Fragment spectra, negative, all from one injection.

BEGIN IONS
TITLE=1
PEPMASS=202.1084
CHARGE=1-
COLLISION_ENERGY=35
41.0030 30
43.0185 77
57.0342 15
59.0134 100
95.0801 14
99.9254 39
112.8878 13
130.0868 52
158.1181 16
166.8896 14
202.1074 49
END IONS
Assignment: Ion formula C9H16NO4-; adduct and structure open. Retention 5.5 min.
Fragment ions: 41.0030 = C2HO-; 43.0185 = C2H3O-; 57.0342 = C3H5O-; 59.0134 = C2H3O2-; 130.0868 = C6H12NO2- (loss of C3H4O2); 158.1181 = C8H16NO2- (loss of CO2); 202.1074 = C9H16NO4- (precursor)

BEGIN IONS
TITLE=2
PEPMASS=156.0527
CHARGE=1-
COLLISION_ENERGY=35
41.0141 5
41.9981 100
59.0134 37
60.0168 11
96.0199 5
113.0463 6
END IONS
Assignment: Ion C4H6N5O2-, likely [M-H]- of C4H7N5O2; structure open. Retention 6.7 min.
Chance of each structure for C4H7N5O2 [M-H]-: 5-guanidinohydantoin, N=C(N)NC1NC(=O)NC1=O 0.06; 2,4-diamino-5-hydroxyimino-1,2-dihydropyrimidin-6-one, NC1=NC(N)NC(=O)C1=NO 0.05; not listed 0.89
Fragment ions: 41.9981 = CNO-; 96.0199 = C3H2N3O- (loss of CH4N2O)

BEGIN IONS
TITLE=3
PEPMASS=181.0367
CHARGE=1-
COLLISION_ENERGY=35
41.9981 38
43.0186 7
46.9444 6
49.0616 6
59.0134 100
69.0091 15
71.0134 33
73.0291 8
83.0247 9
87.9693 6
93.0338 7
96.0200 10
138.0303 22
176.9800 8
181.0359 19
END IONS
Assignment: Ion formula C6H5N4O3-; adduct and structure open. Class: Imidazopyrimidines. Retention 6.8 min.
Fragment ions: 41.9981 = CNO-; 43.0186 = C2H3O-; 59.0134 = C2H3O2-; 69.0091 = C2HN2O-; 71.0134 = C3H3O2-; 83.0247 = C3H3N2O- (loss of C3H2N2O2); 96.0200 = C3H2N3O- (loss of C3H3NO2); 138.0303 = C5H4N3O2- (loss of HNCO); 181.0359 = C6H5N4O3- (precursor)

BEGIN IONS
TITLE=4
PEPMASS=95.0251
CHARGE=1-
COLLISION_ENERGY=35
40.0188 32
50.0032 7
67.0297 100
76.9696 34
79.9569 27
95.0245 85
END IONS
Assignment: Ion C4H3N2O-, likely [M-H]- of C4H4N2O; structure open. Retention 5.0 min.
Chance of each structure for C4H4N2O [M-H]-: 1H-imidazole-5-carbaldehyde, O=Cc1cnc[nH]1 0.24; 2-Hydroxypyrazine, O=c1cncc[nH]1 0.03; not listed 0.73
Fragment ions: 40.0188 = C2H2N- (loss of C2HNO); 50.0032 = C3N- (loss of CH3NO); 67.0297 = C3H3N2- (loss of CO); 95.0245 = C4H3N2O- (precursor)

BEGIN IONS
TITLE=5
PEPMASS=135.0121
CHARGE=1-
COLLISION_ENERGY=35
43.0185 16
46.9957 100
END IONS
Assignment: Ion C4H7O3S-, likely [M-H]- of C4H8O3S; structure open. Retention 5.5 min.
Chance of each structure for C4H8O3S [M-H]-: 2-hydroxy-3-methylsulfanylpropanoic acid, CSCC(O)C(=O)O 0.37; not listed 0.63
Fragment ions: 43.0185 = C2H3O- (loss of C2H4O2S); 46.9957 = CH3S- (loss of C3H4O3)

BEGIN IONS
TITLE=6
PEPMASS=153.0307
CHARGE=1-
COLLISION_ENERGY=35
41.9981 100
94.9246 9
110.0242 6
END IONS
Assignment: Ion formula C6H5N2O3-; adduct and structure open. Retention 6.4 min.
Fragment ions: 41.9981 = CNO-; 110.0242 = C5H4NO2- (loss of HNCO)

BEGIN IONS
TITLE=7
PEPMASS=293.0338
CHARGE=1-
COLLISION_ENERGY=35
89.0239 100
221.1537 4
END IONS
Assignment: Best formula C10H14O8S as [M-H]-; not identified further. Retention 6.3 min.
Fragment ions: 89.0239 = C3H5O3-

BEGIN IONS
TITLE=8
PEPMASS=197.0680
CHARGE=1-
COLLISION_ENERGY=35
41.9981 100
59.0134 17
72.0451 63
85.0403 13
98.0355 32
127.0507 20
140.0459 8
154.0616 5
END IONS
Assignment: Neutral formula C7H10N4O3 ([M-H]-); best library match 5-Acetylamino-6-amino-3-methyluracil, SMILES CC(=O)Nc1c(N)[nH]c(=O)n(C)c1=O. Belongs to Organic nitrogen compounds > Organonitrogen compounds. Retention 5.3 min.
Fragment ions: 41.9981 = CNO- cyanate; 72.0451 = C3H6NO-; 85.0403 = C3H5N2O-; 98.0355 = C3H4N3O- (loss of C4H5NO2); 127.0507 = C5H7N2O2- (loss of C2H2N2O); 140.0459 = C5H6N3O2- (piece *c1c(N)[nH]c(=O)n(C)c1=O); 154.0616 = C6H8N3O2- (loss of HNCO)

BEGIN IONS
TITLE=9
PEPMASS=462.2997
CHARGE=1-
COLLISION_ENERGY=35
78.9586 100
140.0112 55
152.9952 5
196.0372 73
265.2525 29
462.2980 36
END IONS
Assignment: Ion formula C23H45NO6P-; adduct and structure open. Class: Glycerophospholipids. Retention 5.5 min.
Fragment ions: 78.9586 = O3P-; 140.0112 = C2H7NO4P-; 152.9952 = C3H6O5P-; 196.0372 = C5H11NO5P-; 265.2525 = C18H33O-; 462.2980 = C23H45NO6P- (precursor)

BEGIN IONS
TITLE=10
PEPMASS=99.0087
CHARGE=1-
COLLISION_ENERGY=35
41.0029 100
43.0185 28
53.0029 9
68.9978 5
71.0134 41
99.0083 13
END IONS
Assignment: Ion formula C4H3O3-; adduct and structure open. Retention 4.3 min.
Fragment ions: 41.0029 = C2HO- (loss of C2H2O2); 43.0185 = C2H3O- (loss of C2O2); 53.0029 = C3HO- (loss of CH2O2); 68.9978 = C3HO2- (loss of CH2O); 71.0134 = C3H3O2- (loss of CO); 99.0083 = C4H3O3- (precursor)

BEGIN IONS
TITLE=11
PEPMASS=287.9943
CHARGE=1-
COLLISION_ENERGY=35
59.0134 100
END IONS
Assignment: Unknown. Retention 4.6 min.

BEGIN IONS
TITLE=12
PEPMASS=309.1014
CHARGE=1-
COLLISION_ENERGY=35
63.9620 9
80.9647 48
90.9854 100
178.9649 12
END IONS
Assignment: Ion C12H21O7S-, likely [M-H]- of C12H22O7S; structure open. Class: Fatty Acyls. Retention 5.9 min.
Chance of each structure for C12H22O7S [M-H]-: 4-(2-ethylhexoxy)-4-oxo-2-sulfobutanoic acid, CCCCC(CC)COC(=O)CC(C(=O)O)S(=O)(=O)O 0.16; 4-(2-ethylhexoxy)-4-oxo-3-sulfobutanoic acid, CCCCC(CC)COC(=O)C(CC(=O)O)S(=O)(=O)O 0.12; 4-octoxy-4-oxo-3-sulfobutanoic acid, CCCCCCCCOC(=O)C(CC(=O)O)S(=O)(=O)O 0.08; 4-octan-2-yloxy-4-oxo-3-sulfobutanoic acid, CCCCCCC(C)OC(=O)C(CC(=O)O)S(=O)(=O)O 0.05; not listed 0.59
Fragment ions: 80.9647 = HO3S-; 90.9854 = C2H3O2S-; 178.9649 = C4H3O6S-

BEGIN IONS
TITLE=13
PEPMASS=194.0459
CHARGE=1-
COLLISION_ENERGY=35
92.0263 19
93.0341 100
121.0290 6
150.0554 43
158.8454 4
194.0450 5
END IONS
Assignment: [M-H]- of m-Hydroxyhippuric acid (C9H9NO4); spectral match. C(=O)(O)CNC(=O)c1cccc(O)c1 Ambiguous: Salicyluric acid (O=C(O)CNC(=O)c1ccccc1O) fits too. Class: Benzenoids / Benzene and substituted derivatives. Retention 6.2 min.
Fragment ions: 92.0263 = C6H4O-•; 93.0341 = C6H5O-; 121.0290 = C7H5O2- (loss of C2H3NO2); 150.0554 = C8H8NO2- (loss of CO2); 194.0450 = C9H8NO4- (precursor)

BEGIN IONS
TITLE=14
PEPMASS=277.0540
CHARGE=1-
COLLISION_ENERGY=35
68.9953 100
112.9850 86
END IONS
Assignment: Ion C8H12F3O7-, likely [M+CF3COO]- of C6H12O5; structure open. Class: Organooxygen compounds. Another ion of the same compound would help confirm this. Retention 5.4 min.
Fragment ions: 68.9953 = CF3-; 112.9850 = C2F3O2-

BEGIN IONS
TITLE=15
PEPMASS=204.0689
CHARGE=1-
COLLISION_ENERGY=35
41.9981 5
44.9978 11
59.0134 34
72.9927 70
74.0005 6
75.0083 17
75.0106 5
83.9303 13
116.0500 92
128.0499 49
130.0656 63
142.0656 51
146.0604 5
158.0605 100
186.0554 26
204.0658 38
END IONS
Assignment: Ion formula C11H10NO3-; adduct and structure open. Class: Indoles and derivatives. Retention 4.5 min.
Fragment ions: 41.9981 = CNO-; 44.9978 = CHO2-; 59.0134 = C2H3O2-; 72.9927 = C2HO3-; 75.0083 = C2H3O3-; 116.0500 = C8H6N- (loss of C3H4O3); 128.0499 = C9H6N- (loss of C2H4O3); 130.0656 = C9H8N- (loss of C2H2O3); 142.0656 = C10H8N- (loss of CH2O3); 146.0604 = C9H8NO- (loss of C2H2O2); 158.0605 = C10H8NO- (loss of CH2O2); 186.0554 = C11H8NO2- (loss of H2O); 204.0658 = C11H10NO3- (precursor)

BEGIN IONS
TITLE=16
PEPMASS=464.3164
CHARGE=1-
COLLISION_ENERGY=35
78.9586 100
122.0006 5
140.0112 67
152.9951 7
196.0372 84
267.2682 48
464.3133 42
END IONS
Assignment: Ion formula C23H47NO6P-; adduct and structure open. Class: Glycerophospholipids. Retention 5.5 min.
Fragment ions: 78.9586 = O3P-; 122.0006 = C2H5NO3P-; 140.0112 = C2H7NO4P-; 152.9951 = C3H6O5P-; 196.0372 = C5H11NO5P-; 267.2682 = C18H35O-; 464.3133 = C23H47NO6P- (precursor)

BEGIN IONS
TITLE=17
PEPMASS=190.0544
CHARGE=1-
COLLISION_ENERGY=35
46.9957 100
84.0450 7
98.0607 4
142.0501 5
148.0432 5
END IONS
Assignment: [M-H]-, C7H13NO3S, C(CCSC)(NC(C)=O)C(=O)O, N-acetyl-dl-methionine [level 2]. Compound class: Carboxylic acids and derivatives. Retention 5.8 min.
Fragment ions: 46.9957 = CH3S-; 84.0450 = C4H6NO-; 98.0607 = C5H8NO- (loss of C2H4O2S); 142.0501 = C6H8NO3- (loss of CH4S); 148.0432 = C5H10NO2S- (loss of C2H2O)

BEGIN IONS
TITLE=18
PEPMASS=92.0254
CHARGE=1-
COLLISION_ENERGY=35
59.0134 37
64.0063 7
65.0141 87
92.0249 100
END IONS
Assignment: Ion C4H2N3-, likely [M-H]- of C4H3N3; structure open. Retention 4.4 min.
Chance of each structure for C4H3N3 [M-H]-: 2-(aminomethylidene)propanedinitrile, N#CC(C#N)=CN 0.11; 1H-imidazole-5-carbonitrile, N#Cc1cnc[nH]1 0.08; 1H-pyrazole-4-carbonitrile, N#Cc1cn[nH]c1 0.05; not listed 0.76
Fragment ions: 65.0141 = C3HN2- (loss of HCN); 92.0249 = C4H2N3- (precursor)

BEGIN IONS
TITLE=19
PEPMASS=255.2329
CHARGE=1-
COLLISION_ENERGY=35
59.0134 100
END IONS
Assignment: Ion C16H31O2-, likely [M-H]- of C16H32O2; structure open. Class: Fatty Acyls. Retention 6.9 min.
Chance of each structure for C16H32O2 [M-H]-: Palmitic acid, CCCCCCCCCCCCCCCC(=O)O 0.30; Tetradecyl acetate, CCCCCCCCCCCCCCOC(C)=O 0.07; not listed 0.63
Fragment ions: 59.0134 = C2H3O2-

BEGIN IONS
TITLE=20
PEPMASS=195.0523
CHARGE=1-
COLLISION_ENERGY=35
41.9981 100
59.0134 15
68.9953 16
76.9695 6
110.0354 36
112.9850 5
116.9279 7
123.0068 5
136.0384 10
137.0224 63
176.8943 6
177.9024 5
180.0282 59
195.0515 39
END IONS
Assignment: Ion C7H7N4O3-, likely [M-H]- of C7H8N4O3; structure open. Class: Imidazopyrimidines. Retention 5.7 min.
Chance of each structure for C7H8N4O3 [M-H]-: 1,7-dimethyluric acid, Cn1c(=O)[nH]c2[nH]c(=O)n(C)c2c1=O 0.45; 6,8-dihydroxy-3,7-dimethylpurin-2-one, Cn1c(=O)[nH]c(=O)c2c1[nH]c(=O)n2C 0.11; 1,3-dimethyluric acid, Cn1c(=O)c2[nH]c(=O)[nH]c2n(C)c1=O 0.10; Cn1c(=O)n(C)c2c(=O)[nH]c(=O)[nH]c21 0.04; not listed 0.30
Fragment ions: 41.9981 = CNO-; 59.0134 = C2H3O2-; 110.0354 = C4H4N3O- (loss of C3H3NO2); 136.0384 = C5H4N4O-•; 137.0224 = C5H3N3O2-•; 180.0282 = C6H4N4O3-•; 195.0515 = C7H7N4O3- (precursor)

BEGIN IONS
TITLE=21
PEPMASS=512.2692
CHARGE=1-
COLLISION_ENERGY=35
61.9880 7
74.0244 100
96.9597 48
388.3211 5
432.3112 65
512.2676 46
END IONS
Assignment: Sulfoglycolithocholic acid, CC(CCC(=O)NCC(=O)O)C1CCC2C3CCC4CC(OS(=O)(=O)O)CCC4(C)C3CCC12C or a close isomer (C26H43NO7S, [M-H]-). Class: Steroids and steroid derivatives. Retention 5.8 min.
Chance of each structure for C26H43NO7S [M-H]-: Sulfoglycolithocholic acid, CC(CCC(=O)NCC(=O)O)C1CCC2C3CCC4CC(OS(=O)(=O)O)CCC4(C)C3CCC12C 0.48; not listed 0.52
Fragment ions: 74.0244 = C2H4NO2-; 96.9597 = HO4S-; 388.3211 = C25H42NO2-; 512.2676 = C26H42NO7S- (precursor)

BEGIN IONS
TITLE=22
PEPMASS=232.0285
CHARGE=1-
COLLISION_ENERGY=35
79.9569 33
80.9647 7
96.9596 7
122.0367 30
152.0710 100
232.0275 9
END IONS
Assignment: Ion C8H10NO5S-, likely [M-H]- of C8H11NO5S; structure open. Class: Organic sulfuric acids and derivatives. Retention 4.7 min.
Chance of each structure for C8H11NO5S [M-H]-: dopamine 4-O-sulfate, NCCc1ccc(OS(=O)(=O)O)c(O)c1 0.08; dopamine 3-O-sulfate, NCCc1ccc(O)c(OS(=O)(=O)O)c1 0.08; not listed 0.84
Fragment ions: 80.9647 = HO3S-; 96.9596 = HO4S-; 122.0367 = C7H6O2-•; 152.0710 = C8H10NO2- (loss of SO3); 232.0275 = C8H10NO5S- (precursor)

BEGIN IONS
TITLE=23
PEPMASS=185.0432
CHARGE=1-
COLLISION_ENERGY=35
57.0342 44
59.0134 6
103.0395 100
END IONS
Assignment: Ion C6H10NaO5-, likely [M+Na-2H]- of C6H12O5; structure open. Class: Organooxygen compounds. Another ion of the same compound would help confirm this. Retention 5.6 min.
Fragment ions: 57.0342 = C3H5O-; 59.0134 = C2H3O2-; 103.0395 = C4H7O3- (loss of C2H3NaO2)

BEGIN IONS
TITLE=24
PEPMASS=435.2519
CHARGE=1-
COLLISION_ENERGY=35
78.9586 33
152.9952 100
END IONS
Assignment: Lipid LPA 18:1 (C21H41O7P, [M-H]-), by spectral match. (lysophosphatidic acid). Retention 5.7 min.
Fragment ions: 78.9586 = O3P-; 152.9952 = C3H6O5P-

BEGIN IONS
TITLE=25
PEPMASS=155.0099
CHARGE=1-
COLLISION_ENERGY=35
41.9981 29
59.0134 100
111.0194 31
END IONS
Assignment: Ion C5H3N2O4-, likely [M-H]- of C5H4N2O4; structure open. Retention 6.5 min.
Chance of each structure for C5H4N2O4 [M-H]-: Orotic acid, O=C(O)c1cc(O)nc(O)n1 0.15; not listed 0.85
Fragment ions: 41.9981 = CNO-; 59.0134 = C2H3O2- (loss of C3N2O2); 111.0194 = C4H3N2O2- (loss of CO2)

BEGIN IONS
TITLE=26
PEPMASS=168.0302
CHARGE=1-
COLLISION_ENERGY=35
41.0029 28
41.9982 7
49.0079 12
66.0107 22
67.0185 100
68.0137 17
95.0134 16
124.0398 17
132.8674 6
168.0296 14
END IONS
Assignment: Putatively N-(2-furoyl)glycine (C7H7NO4, [M-H]-): O=C(O)CNC(=O)c1ccco1. Belongs to Organic acids and derivatives > Carboxylic acids and derivatives. Retention 6.0 min.
Fragment ions: 41.0029 = C2HO-; 49.0079 = C4H-; 66.0107 = C4H2O-•; 67.0185 = C4H3O- (piece *c1ccco1); 68.0137 = C3H2NO-; 95.0134 = C5H3O2- (piece *C(=O)c1ccco1); 124.0398 = C6H6NO2- (loss of CO2); 168.0296 = C7H6NO4- (precursor)

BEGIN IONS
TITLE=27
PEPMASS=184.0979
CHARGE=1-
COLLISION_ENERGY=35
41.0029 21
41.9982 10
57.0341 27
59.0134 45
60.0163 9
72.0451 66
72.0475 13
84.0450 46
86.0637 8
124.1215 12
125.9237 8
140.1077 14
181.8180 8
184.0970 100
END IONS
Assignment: Ion formula C9H14NO3-; adduct and structure open. Retention 6.9 min.
Fragment ions: 41.0029 = C2HO-; 41.9982 = CNO-; 57.0341 = C3H5O-; 59.0134 = C2H3O2-; 72.0451 = C3H6NO-; 84.0450 = C4H6NO-; 140.1077 = C8H14NO- (loss of CO2); 184.0970 = C9H14NO3- (precursor)

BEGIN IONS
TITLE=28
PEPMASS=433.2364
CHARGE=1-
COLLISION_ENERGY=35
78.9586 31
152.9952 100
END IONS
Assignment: Ion C21H38O7P-, likely [M-H]- of C21H39O7P; structure open. Class: Glycerophospholipids. Retention 5.7 min.
Fragment ions: 78.9586 = O3P-; 152.9952 = C3H6O5P-

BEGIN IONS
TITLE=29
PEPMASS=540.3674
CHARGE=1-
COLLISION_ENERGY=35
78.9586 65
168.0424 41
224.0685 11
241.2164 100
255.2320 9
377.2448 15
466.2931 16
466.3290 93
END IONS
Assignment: Level 4: C26H55NO8P-. Retention 5.5 min.
Fragment ions: 78.9586 = O3P-; 168.0424 = C4H11NO4P-; 224.0685 = C7H15NO5P-; 241.2164 = C15H29O2-; 255.2320 = C16H31O2-; 377.2448 = C19H38O5P-; 466.3290 = C23H49NO6P- (loss of C3H6O2)

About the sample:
Source: Homo sapiens
Acquired on: Thermo Orbitrap Fusion Lumos Tribrid
Treatment: CD19 CAR T cell therapy
Time: day 28 after CAR T infusion
Method: HILIC negative
Material: bone marrow serum
Clinical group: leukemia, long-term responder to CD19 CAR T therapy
Run details: outcome: Long-term responders
Data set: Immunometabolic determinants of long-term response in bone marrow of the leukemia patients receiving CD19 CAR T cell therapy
